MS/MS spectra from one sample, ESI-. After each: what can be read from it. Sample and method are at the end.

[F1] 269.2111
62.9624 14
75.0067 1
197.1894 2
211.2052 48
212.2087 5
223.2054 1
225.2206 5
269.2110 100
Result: The ion is C16H29O3-. tR 13.2 min. CE 30.

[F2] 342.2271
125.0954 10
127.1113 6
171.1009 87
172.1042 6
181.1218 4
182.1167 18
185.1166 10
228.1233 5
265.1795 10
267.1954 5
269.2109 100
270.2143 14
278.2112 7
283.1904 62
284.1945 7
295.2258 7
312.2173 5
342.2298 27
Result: The ion is C18H32NO5-. tR 13.2 min. CE 30.

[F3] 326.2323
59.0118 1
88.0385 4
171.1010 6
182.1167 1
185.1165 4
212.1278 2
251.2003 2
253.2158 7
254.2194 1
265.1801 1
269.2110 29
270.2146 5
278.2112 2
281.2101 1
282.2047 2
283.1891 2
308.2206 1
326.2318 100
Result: Tentative composition C18H32NO4-. tR 13.2 min. CE 30.

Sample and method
Sample origin: Homo sapiens
Preparation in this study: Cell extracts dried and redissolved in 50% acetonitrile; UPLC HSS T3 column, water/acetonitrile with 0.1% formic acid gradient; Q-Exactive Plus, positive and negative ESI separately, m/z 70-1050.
Strain: RKO
Time: 72 h pyruvate deprivation
Method: negative mode, HSS T3 reversed phase
Material: colorectal cancer cells
Treatment: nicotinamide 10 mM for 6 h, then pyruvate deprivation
Genotype: wild type (negative control shRNA)
Project: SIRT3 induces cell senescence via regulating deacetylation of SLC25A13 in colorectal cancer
